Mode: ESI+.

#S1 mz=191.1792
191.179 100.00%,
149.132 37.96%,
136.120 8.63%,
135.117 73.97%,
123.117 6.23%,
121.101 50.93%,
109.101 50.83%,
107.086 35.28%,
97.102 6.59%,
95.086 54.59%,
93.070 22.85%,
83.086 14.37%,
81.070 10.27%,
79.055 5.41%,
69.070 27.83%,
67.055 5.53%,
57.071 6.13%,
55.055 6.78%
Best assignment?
Ion formula C14H23+; adduct and structure open. Confidence 1.00. tR 566 s.
Annotated peaks: m/z 55.055 C4H7+; m/z 57.071 C4H9+; m/z 67.055 C5H7+; m/z 69.070 C5H9+; m/z 79.055 C6H7+; m/z 81.070 C6H9+; m/z 83.086 C6H11+; m/z 93.070 C7H9+; m/z 95.086 C7H11+; m/z 97.102 C7H13+; m/z 107.086 C8H11+; m/z 109.101 C8H13+; m/z 149.132 C11H17+; m/z 191.179 precursor

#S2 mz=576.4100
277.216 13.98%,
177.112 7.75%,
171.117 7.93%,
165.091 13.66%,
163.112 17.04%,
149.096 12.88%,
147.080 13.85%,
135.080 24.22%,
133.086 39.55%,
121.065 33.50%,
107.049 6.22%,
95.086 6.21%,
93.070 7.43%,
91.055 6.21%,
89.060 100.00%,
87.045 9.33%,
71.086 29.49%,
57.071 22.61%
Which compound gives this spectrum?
Ion formula C30H58NO9+; adduct and structure open. Likely class: Benzene and substituted derivatives. Confidence 0.99. tR 558 s.
Annotated peaks: m/z 57.071 C4H9+; m/z 71.086 C5H11+; m/z 87.045 C4H7O2+; m/z 89.060 C4H9O2+; m/z 91.055 C7H7+; m/z 93.070 C7H9+; m/z 95.086 C7H11+; m/z 107.049 C7H7O+; m/z 121.065 C8H9O+; m/z 135.080 C9H11O+; m/z 163.112 C11H15O+; m/z 165.091 C10H13O2+; m/z 177.112 C8H17O4+; m/z 277.216 C18H29O2+

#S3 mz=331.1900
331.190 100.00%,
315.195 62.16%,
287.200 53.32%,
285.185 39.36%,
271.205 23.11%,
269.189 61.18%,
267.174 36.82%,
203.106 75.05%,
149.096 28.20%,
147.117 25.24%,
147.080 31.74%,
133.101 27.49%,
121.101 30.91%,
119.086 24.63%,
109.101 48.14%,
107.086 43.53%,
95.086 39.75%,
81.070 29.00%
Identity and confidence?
Ion formula C20H27O4+; adduct and structure open. Confidence 1.00. tR 537 s.
Annotated peaks: m/z 81.070 C6H9+; m/z 95.086 C7H11+; m/z 107.086 C8H11+; m/z 109.101 C8H13+; m/z 119.086 C9H11+; m/z 203.106 C13H15O2+; m/z 267.174 C19H23O+; m/z 269.189 C19H25O+; m/z 285.185 C19H25O2+; m/z 331.190 precursor

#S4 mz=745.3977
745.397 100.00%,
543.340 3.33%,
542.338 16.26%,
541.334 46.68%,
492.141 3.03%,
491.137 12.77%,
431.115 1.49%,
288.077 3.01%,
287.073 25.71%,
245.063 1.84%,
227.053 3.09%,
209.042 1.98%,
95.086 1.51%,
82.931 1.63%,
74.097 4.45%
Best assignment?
C35H62NaO15+; most likely C35H62O15 as [M+Na]+. No structure assigned. Confidence 0.96. tR 534 s.
Annotated peaks: m/z 209.042 C8H10NaO5+; m/z 227.053 C8H12NaO6+; m/z 287.073 C10H16NaO8+; m/z 491.137 C18H28NaO14+; m/z 541.334 C27H50NaO9+; m/z 745.397 precursor

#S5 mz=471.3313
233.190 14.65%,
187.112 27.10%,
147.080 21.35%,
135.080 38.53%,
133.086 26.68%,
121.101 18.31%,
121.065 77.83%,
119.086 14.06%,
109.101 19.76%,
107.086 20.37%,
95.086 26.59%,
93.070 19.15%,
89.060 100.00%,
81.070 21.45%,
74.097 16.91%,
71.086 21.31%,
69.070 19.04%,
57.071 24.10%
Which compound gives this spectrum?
C26H47O7+; most likely C26H46O7 as [M+H]+. No structure assigned. Confidence 0.95. tR 567 s.
Ranked candidates for C26H46O7 [M+H]+: CC(C)(C)CC(C)(C)c1ccc(OCCOCCOCCOCCOCCOCCO)cc1: 0.47; CCCCCCCCc1ccc(OCCOCCOCCOCCOCCOCCO)cc1: 0.04; other: 0.49
Annotated peaks: m/z 57.071 C4H9+; m/z 69.070 C5H9+; m/z 71.086 C5H11+; m/z 81.070 C6H9+; m/z 93.070 C7H9+; m/z 95.086 C7H11+; m/z 107.086 C8H11+; m/z 109.101 C8H13+; m/z 119.086 C9H11+; m/z 121.065 C8H9O+; m/z 135.080 C9H11O+; m/z 187.112 C13H15O+; m/z 233.190 C16H25O+

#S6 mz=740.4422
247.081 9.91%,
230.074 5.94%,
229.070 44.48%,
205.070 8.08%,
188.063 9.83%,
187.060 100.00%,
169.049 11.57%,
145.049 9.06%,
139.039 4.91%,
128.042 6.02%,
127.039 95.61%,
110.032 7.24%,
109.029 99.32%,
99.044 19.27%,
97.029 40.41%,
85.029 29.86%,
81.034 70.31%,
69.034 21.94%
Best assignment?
C35H66NO15+; most likely C35H62O15 as [M+NH4]+. No structure assigned. Confidence 0.99. tR 540 s.
Annotated peaks: m/z 69.034 C4H5O+; m/z 81.034 C5H5O+; m/z 85.029 C4H5O2+; m/z 97.029 C5H5O2+; m/z 99.044 C5H7O2+; m/z 109.029 C6H5O2+; m/z 127.039 C6H7O3+; m/z 139.039 C7H7O3+; m/z 145.049 C6H9O4+; m/z 169.049 C8H9O4+; m/z 187.060 C8H11O5+; m/z 205.070 C8H13O6+; m/z 229.070 C10H13O6+; m/z 247.081 C10H15O7+

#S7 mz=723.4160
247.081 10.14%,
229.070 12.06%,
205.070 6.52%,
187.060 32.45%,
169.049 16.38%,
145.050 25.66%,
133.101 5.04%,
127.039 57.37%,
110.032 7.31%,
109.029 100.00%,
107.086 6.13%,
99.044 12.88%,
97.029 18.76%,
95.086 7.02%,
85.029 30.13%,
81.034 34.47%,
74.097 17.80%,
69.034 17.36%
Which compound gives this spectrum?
Ion formula C35H63O15+; adduct and structure open. Another ion of the same compound would help confirm this. Confidence 0.93. tR 535 s.
Annotated peaks: m/z 69.034 C4H5O+; m/z 81.034 C5H5O+; m/z 85.029 C4H5O2+; m/z 95.086 C7H11+; m/z 97.029 C5H5O2+; m/z 99.044 C5H7O2+; m/z 107.086 C8H11+; m/z 109.029 C6H5O2+; m/z 127.039 C6H7O3+; m/z 145.050 C6H9O4+; m/z 169.049 C8H9O4+; m/z 187.060 C8H11O5+; m/z 205.070 C8H13O6+; m/z 229.070 C10H13O6+; m/z 247.081 C10H15O7+

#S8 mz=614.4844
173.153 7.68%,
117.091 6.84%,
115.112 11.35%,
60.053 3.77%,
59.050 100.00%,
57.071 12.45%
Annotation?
C31H68NO10+; most likely C31H64O10 as [M+NH4]+. No structure assigned. Likely class: Organooxygen compounds. Confidence 0.94. tR 564 s.
Ranked candidates for C31H64O10 [M+NH4]+: CCCCOCC(C)OCC(C)OCC(C)OCC(C)OCC(C)OCC(C)OCC(C)OCC(C)OCC(C)O: 0.46; CCCCOC(C)COC(C)COC(C)COC(C)COC(C)COC(C)COC(C)COC(C)COC(C)CO: 0.09; other: 0.45
Annotated peaks: m/z 57.071 C4H9+; m/z 59.050 C3H7O+; m/z 115.112 C7H15O+; m/z 117.091 C6H13O2+; m/z 173.153 C10H21O2+

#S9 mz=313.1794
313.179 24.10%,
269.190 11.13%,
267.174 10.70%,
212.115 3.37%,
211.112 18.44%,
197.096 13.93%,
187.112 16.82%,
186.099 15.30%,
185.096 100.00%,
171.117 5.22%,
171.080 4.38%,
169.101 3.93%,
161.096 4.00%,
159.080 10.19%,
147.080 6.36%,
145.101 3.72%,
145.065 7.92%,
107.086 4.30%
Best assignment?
Ion formula C20H25O3+; adduct and structure open. Confidence 1.00. tR 535 s.
Annotated peaks: m/z 107.086 C8H11+; m/z 145.065 C10H9O+; m/z 159.080 C11H11O+; m/z 161.096 C11H13O+; m/z 171.080 C12H11O+; m/z 185.096 C13H13O+; m/z 187.112 C13H15O+; m/z 197.096 C14H13O+; m/z 211.112 C15H15O+; m/z 267.174 C19H23O+; m/z 269.190 C19H25O+; m/z 313.179 precursor

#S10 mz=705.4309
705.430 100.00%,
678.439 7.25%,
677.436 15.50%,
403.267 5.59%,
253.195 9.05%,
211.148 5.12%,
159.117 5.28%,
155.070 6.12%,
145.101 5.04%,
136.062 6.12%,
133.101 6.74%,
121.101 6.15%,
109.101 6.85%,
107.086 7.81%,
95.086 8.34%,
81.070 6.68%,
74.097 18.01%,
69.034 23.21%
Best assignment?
C37H58N6NaO6+; most likely C37H58N6O6 as [M+Na]+. No structure assigned. Likely class: Carboxylic acids and derivatives. Another ion of the same compound would help confirm this. Confidence 0.90. tR 532 s.
Annotated peaks: m/z 69.034 C4H5O+; m/z 74.097 C4H12N+; m/z 81.070 C6H9+; m/z 95.086 C7H11+; m/z 107.086 C8H11+; m/z 109.101 C8H13+; m/z 136.062 C5H6N5+; m/z 155.070 C8H11O3+; m/z 211.148 C16H19+; m/z 253.195 C19H25+; m/z 677.436 C36H58N6NaO5+; m/z 705.430 precursor

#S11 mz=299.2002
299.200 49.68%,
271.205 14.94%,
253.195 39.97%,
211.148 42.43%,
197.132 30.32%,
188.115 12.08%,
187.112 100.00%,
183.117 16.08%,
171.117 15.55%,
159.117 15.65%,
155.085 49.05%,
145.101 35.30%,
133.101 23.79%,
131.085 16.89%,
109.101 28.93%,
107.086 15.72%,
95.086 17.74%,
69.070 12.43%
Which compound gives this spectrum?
Ion formula C20H27O2+; adduct and structure open. Confidence 1.00. tR 536 s.
Annotated peaks: m/z 69.070 C5H9+; m/z 95.086 C7H11+; m/z 107.086 C8H11+; m/z 109.101 C8H13+; m/z 155.085 C12H11+; m/z 183.117 C14H15+; m/z 187.112 C13H15O+; m/z 197.132 C15H17+; m/z 211.148 C16H19+; m/z 253.195 C19H25+; m/z 271.205 C19H27O+; m/z 299.200 precursor

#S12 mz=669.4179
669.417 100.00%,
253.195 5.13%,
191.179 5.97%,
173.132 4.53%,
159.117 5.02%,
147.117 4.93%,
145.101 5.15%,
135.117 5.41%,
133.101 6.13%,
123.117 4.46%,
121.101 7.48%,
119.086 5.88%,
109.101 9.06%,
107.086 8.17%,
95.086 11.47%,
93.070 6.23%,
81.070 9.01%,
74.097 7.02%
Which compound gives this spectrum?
C34H62NaO11+; most likely C34H62O11 as [M+Na]+. No structure assigned. Another ion of the same compound would help confirm this. Confidence 0.91. tR 550 s.
Annotated peaks: m/z 81.070 C6H9+; m/z 93.070 C7H9+; m/z 95.086 C7H11+; m/z 107.086 C8H11+; m/z 109.101 C8H13+; m/z 119.086 C9H11+; m/z 191.179 C14H23+; m/z 253.195 C19H25+; m/z 669.417 precursor

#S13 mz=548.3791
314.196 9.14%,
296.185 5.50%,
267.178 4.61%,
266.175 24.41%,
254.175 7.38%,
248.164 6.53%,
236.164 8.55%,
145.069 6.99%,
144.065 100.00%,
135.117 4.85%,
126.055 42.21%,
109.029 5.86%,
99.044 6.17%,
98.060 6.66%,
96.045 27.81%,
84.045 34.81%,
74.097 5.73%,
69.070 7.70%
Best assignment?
C28H54NO9+; most likely C28H53NO9 as [M+H]+. No structure assigned. Confidence 0.95. tR 539 s.
Annotated peaks: m/z 69.070 C5H9+; m/z 74.097 C4H12N+; m/z 84.045 C4H6NO+; m/z 96.045 C5H6NO+; m/z 98.060 C5H8NO+; m/z 99.044 C5H7O2+; m/z 109.029 C6H5O2+; m/z 126.055 C6H8NO2+; m/z 144.065 C6H10NO3+; m/z 236.164 C14H22NO2+; m/z 248.164 C15H22NO2+; m/z 254.175 C14H24NO3+; m/z 266.175 C15H24NO3+; m/z 296.185 C16H26NO4+; m/z 314.196 C16H28NO5+

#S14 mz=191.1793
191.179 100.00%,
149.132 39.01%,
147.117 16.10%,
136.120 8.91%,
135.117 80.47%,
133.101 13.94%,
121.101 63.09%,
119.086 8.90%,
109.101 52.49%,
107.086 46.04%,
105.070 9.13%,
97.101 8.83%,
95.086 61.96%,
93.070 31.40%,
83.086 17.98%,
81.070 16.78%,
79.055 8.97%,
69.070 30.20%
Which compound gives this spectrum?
Ion formula C14H23+; adduct and structure open. Confidence 1.00. tR 538 s.
Annotated peaks: m/z 69.070 C5H9+; m/z 79.055 C6H7+; m/z 81.070 C6H9+; m/z 83.086 C6H11+; m/z 93.070 C7H9+; m/z 95.086 C7H11+; m/z 97.101 C7H13+; m/z 105.070 C8H9+; m/z 107.086 C8H11+; m/z 109.101 C8H13+; m/z 119.086 C9H11+; m/z 149.132 C11H17+; m/z 191.179 precursor

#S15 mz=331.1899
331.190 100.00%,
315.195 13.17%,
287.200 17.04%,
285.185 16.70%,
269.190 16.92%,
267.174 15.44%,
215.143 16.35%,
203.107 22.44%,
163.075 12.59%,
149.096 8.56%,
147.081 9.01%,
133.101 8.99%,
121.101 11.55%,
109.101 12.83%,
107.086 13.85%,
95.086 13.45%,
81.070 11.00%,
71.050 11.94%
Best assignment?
Ion formula C20H27O4+; adduct and structure open. Confidence 1.00. tR 553 s.
Annotated peaks: m/z 71.050 C4H7O+; m/z 81.070 C6H9+; m/z 95.086 C7H11+; m/z 107.086 C8H11+; m/z 109.101 C8H13+; m/z 163.075 C10H11O2+; m/z 203.107 C13H15O2+; m/z 215.143 C15H19O+; m/z 267.174 C19H23O+; m/z 269.190 C19H25O+; m/z 285.185 C19H25O2+; m/z 287.200 C19H27O2+; m/z 331.190 precursor

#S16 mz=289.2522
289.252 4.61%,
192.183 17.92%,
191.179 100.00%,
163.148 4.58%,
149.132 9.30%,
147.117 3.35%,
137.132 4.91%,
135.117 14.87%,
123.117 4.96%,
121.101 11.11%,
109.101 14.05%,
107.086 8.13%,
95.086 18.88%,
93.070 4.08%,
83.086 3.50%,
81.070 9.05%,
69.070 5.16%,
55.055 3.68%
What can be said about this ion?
Ion formula C20H33O+; adduct and structure open. Confidence 1.00. tR 565 s.
Annotated peaks: m/z 69.070 C5H9+; m/z 81.070 C6H9+; m/z 93.070 C7H9+; m/z 95.086 C7H11+; m/z 107.086 C8H11+; m/z 109.101 C8H13+; m/z 137.132 C10H17+; m/z 149.132 C11H17+; m/z 163.148 C12H19+; m/z 191.179 C14H23+; m/z 289.252 precursor

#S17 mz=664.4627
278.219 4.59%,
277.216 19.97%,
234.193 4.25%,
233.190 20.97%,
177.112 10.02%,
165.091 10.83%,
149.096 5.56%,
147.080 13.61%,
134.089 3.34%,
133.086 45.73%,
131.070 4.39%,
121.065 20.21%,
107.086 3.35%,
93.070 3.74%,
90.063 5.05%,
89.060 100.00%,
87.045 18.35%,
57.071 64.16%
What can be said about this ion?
C34H66NO11+; most likely C34H62O11 as [M+NH4]+. No structure assigned. Confidence 0.97. tR 543 s.
Ranked candidates for C34H62O11 [M+NH4]+: Oxtoxynol-10, CC(C)(C)CC(C)(C)c1ccc(OCCOCCOCCOCCOCCOCCOCCOCCOCCOCCO)cc1: 0.48; CCCCCCCCc1ccc(OCCOCCOCCOCCOCCOCCOCCOCCOCCOCCO)cc1: 0.10; other: 0.42
Annotated peaks: m/z 57.071 C4H9+; m/z 87.045 C4H7O2+; m/z 89.060 C4H9O2+; m/z 121.065 C8H9O+; m/z 131.070 C6H11O3+; m/z 165.091 C10H13O2+; m/z 177.112 C8H17O4+; m/z 233.190 C16H25O+; m/z 277.216 C18H29O2+

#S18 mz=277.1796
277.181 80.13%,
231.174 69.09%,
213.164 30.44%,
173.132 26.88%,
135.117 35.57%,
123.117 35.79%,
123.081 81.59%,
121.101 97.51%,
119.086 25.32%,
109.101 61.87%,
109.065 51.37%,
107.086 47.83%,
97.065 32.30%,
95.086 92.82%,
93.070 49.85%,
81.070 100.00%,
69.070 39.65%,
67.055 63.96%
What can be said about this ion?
Ion formula C17H25O3+; adduct and structure open. Confidence 0.99. tR 538 s.
Annotated peaks: m/z 67.055 C5H7+; m/z 69.070 C5H9+; m/z 81.070 C6H9+; m/z 93.070 C7H9+; m/z 95.086 C7H11+; m/z 97.065 C6H9O+; m/z 107.086 C8H11+; m/z 109.065 C7H9O+; m/z 109.101 C8H13+; m/z 119.086 C9H11+; m/z 123.081 C8H11O+; m/z 213.164 C16H21+; m/z 231.174 C16H23O+; m/z 277.181 precursor

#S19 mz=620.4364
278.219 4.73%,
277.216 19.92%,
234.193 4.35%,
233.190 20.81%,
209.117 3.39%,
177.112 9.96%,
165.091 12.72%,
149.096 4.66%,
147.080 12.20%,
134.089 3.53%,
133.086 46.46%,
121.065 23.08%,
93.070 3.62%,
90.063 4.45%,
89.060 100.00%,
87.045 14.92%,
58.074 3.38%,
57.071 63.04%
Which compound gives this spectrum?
C32H62NO10+; most likely C32H58O10 as [M+NH4]+. No structure assigned. Confidence 0.97. tR 544 s.
Ranked candidates for C32H58O10 [M+NH4]+: Igepal CA, CC(C)(C)CC(C)(C)c1ccc(OCCOCCOCCOCCOCCOCCOCCOCCOCCO)cc1: 0.48; CCCCCCCCc1ccc(OCCOCCOCCOCCOCCOCCOCCOCCOCCO)cc1: 0.10; other: 0.42
Annotated peaks: m/z 57.071 C4H9+; m/z 87.045 C4H7O2+; m/z 89.060 C4H9O2+; m/z 121.065 C8H9O+; m/z 165.091 C10H13O2+; m/z 177.112 C8H17O4+; m/z 233.190 C16H25O+; m/z 277.216 C18H29O2+

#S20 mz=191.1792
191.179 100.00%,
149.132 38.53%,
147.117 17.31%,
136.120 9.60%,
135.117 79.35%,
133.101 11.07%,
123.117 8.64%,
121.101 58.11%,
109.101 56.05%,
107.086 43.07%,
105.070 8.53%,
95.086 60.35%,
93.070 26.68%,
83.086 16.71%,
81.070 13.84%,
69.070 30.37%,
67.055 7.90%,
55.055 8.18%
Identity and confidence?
Ion formula C14H23+; adduct and structure open. Confidence 1.00. tR 544 s.
Annotated peaks: m/z 55.055 C4H7+; m/z 67.055 C5H7+; m/z 69.070 C5H9+; m/z 81.070 C6H9+; m/z 83.086 C6H11+; m/z 93.070 C7H9+; m/z 95.086 C7H11+; m/z 105.070 C8H9+; m/z 107.086 C8H11+; m/z 109.101 C8H13+; m/z 149.132 C11H17+; m/z 191.179 precursor

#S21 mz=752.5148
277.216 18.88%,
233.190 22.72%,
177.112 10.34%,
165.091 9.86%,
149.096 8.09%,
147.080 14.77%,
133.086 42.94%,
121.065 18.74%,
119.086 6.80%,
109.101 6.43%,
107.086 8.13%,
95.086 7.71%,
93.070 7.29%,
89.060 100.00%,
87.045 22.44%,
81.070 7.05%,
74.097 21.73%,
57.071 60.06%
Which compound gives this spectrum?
Ion formula C38H74NO13+; adduct and structure open. Likely class: Benzene and substituted derivatives. Confidence 0.99. tR 542 s.
Annotated peaks: m/z 57.071 C4H9+; m/z 81.070 C6H9+; m/z 87.045 C4H7O2+; m/z 89.060 C4H9O2+; m/z 93.070 C7H9+; m/z 95.086 C7H11+; m/z 107.086 C8H11+; m/z 109.101 C8H13+; m/z 119.086 C9H11+; m/z 121.065 C8H9O+; m/z 165.091 C10H13O2+; m/z 177.112 C8H17O4+; m/z 233.190 C16H25O+; m/z 277.216 C18H29O2+

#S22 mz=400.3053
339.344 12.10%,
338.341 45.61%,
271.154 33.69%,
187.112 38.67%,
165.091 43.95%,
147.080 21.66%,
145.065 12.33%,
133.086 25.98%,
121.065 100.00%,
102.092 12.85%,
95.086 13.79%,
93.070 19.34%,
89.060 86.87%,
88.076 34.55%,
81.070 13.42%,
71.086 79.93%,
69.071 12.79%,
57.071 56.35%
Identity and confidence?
Ion formula C22H42NO5+; adduct and structure open. Confidence 1.00. tR 557 s.
Annotated peaks: m/z 57.071 C4H9+; m/z 69.071 C5H9+; m/z 71.086 C5H11+; m/z 81.070 C6H9+; m/z 93.070 C7H9+; m/z 95.086 C7H11+; m/z 121.065 C8H9O+; m/z 145.065 C10H9O+; m/z 165.091 C10H13O2+; m/z 187.112 C13H15O+; m/z 271.154 C14H23O5+

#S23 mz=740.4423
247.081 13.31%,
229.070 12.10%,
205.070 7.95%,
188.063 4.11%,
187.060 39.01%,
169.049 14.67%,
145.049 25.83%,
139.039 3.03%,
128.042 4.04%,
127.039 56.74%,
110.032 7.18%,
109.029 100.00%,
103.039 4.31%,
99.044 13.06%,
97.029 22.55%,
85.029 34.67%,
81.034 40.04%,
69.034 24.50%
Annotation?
C35H66NO15+; most likely C35H62O15 as [M+NH4]+. No structure assigned. Confidence 0.99. tR 534 s.
Annotated peaks: m/z 69.034 C4H5O+; m/z 81.034 C5H5O+; m/z 85.029 C4H5O2+; m/z 97.029 C5H5O2+; m/z 99.044 C5H7O2+; m/z 103.039 C4H7O3+; m/z 109.029 C6H5O2+; m/z 127.039 C6H7O3+; m/z 145.049 C6H9O4+; m/z 169.049 C8H9O4+; m/z 187.060 C8H11O5+; m/z 205.070 C8H13O6+; m/z 229.070 C10H13O6+; m/z 247.081 C10H15O7+

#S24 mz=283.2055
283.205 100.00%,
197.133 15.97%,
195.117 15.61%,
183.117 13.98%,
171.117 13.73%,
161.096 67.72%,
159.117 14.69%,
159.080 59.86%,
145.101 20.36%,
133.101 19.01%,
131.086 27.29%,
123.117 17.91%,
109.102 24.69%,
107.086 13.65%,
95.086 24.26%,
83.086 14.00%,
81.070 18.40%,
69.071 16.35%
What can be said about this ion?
Ion formula C20H27O+; adduct and structure open. Confidence 1.00. tR 531 s.
Annotated peaks: m/z 69.071 C5H9+; m/z 81.070 C6H9+; m/z 83.086 C6H11+; m/z 95.086 C7H11+; m/z 107.086 C8H11+; m/z 109.102 C8H13+; m/z 159.080 C11H11O+; m/z 161.096 C11H13O+; m/z 183.117 C14H15+; m/z 195.117 C15H15+; m/z 197.133 C15H17+; m/z 283.205 precursor

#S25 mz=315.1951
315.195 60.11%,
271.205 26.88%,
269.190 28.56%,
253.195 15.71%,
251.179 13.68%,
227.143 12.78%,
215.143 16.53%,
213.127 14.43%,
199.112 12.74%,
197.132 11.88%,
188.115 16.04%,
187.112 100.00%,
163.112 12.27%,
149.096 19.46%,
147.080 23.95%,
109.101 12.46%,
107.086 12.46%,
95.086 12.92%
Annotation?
Ion formula C20H27O3+; adduct and structure open. Likely class: Prenol lipids. Confidence 1.00. tR 567 s.
Annotated peaks: m/z 95.086 C7H11+; m/z 107.086 C8H11+; m/z 109.101 C8H13+; m/z 163.112 C11H15O+; m/z 187.112 C13H15O+; m/z 197.132 C15H17+; m/z 199.112 C14H15O+; m/z 213.127 C15H17O+; m/z 215.143 C15H19O+; m/z 227.143 C16H19O+; m/z 251.179 C19H23+; m/z 253.195 C19H25+; m/z 269.190 C19H25O+; m/z 315.195 precursor

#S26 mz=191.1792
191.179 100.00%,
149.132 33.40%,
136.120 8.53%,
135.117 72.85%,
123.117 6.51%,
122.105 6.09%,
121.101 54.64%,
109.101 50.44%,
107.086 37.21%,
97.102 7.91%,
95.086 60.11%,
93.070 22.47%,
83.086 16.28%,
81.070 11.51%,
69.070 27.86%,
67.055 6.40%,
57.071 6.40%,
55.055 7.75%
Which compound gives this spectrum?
Ion formula C14H23+; adduct and structure open. Confidence 1.00. tR 558 s.
Annotated peaks: m/z 55.055 C4H7+; m/z 57.071 C4H9+; m/z 67.055 C5H7+; m/z 69.070 C5H9+; m/z 81.070 C6H9+; m/z 83.086 C6H11+; m/z 93.070 C7H9+; m/z 95.086 C7H11+; m/z 97.102 C7H13+; m/z 107.086 C8H11+; m/z 109.101 C8H13+; m/z 149.132 C11H17+; m/z 191.179 precursor

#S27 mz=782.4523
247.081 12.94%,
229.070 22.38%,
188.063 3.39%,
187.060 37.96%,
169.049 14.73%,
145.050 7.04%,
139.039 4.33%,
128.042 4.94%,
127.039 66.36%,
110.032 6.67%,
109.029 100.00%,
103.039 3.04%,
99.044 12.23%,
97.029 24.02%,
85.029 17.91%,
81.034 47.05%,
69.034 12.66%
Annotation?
C37H68NO16+; most likely C37H64O16 as [M+NH4]+. No structure assigned. Confidence 0.94. tR 564 s.
Annotated peaks: m/z 69.034 C4H5O+; m/z 81.034 C5H5O+; m/z 85.029 C4H5O2+; m/z 97.029 C5H5O2+; m/z 99.044 C5H7O2+; m/z 109.029 C6H5O2+; m/z 127.039 C6H7O3+; m/z 139.039 C7H7O3+; m/z 145.050 C6H9O4+; m/z 169.049 C8H9O4+; m/z 187.060 C8H11O5+; m/z 229.070 C10H13O6+; m/z 247.081 C10H15O7+

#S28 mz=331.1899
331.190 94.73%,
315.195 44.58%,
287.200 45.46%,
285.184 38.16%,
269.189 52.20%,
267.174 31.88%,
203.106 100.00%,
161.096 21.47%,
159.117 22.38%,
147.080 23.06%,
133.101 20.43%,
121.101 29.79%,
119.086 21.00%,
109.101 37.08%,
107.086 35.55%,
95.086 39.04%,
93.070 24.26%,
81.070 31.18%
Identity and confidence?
Ion formula C20H27O4+; adduct and structure open. Confidence 1.00. tR 544 s.
Annotated peaks: m/z 81.070 C6H9+; m/z 93.070 C7H9+; m/z 95.086 C7H11+; m/z 107.086 C8H11+; m/z 109.101 C8H13+; m/z 119.086 C9H11+; m/z 161.096 C11H13O+; m/z 203.106 C13H15O2+; m/z 267.174 C19H23O+; m/z 285.184 C19H25O2+; m/z 331.190 precursor

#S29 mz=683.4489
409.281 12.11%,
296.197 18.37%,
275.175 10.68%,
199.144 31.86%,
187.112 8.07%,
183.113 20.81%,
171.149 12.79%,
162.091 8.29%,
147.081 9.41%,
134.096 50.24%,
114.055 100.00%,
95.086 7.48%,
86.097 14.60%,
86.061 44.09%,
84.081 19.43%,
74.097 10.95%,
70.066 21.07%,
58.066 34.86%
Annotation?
C37H59N6O6+; most likely C37H58N6O6 as [M+H]+. No structure assigned. Likely class: Carboxylic acids and derivatives. Confidence 0.98. tR 531 s.
Annotated peaks: m/z 58.066 C3H8N+; m/z 70.066 C4H8N+; m/z 74.097 C4H12N+; m/z 84.081 C5H10N+; m/z 86.061 C4H8NO+; m/z 86.097 C5H12N+; m/z 95.086 C7H11+; m/z 114.055 C5H8NO2+; m/z 134.096 C9H12N+; m/z 162.091 C10H12NO+; m/z 171.149 C9H19N2O+; m/z 183.113 C9H15N2O2+; m/z 187.112 C13H15O+; m/z 199.144 C10H19N2O2+; m/z 275.175 C16H23N2O2+; m/z 296.197 C15H26N3O3+; m/z 409.281 C21H37N4O4+

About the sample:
Source given for the study: environmental samples
Instrument: Q Exactive HF
Preparation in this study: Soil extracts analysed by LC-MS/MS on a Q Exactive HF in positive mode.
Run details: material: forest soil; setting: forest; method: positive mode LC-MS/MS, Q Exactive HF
Project: Tuebingen Forest Soil Meta-Metabolome
Keywords: Soil, Meta-Metabolome
Repository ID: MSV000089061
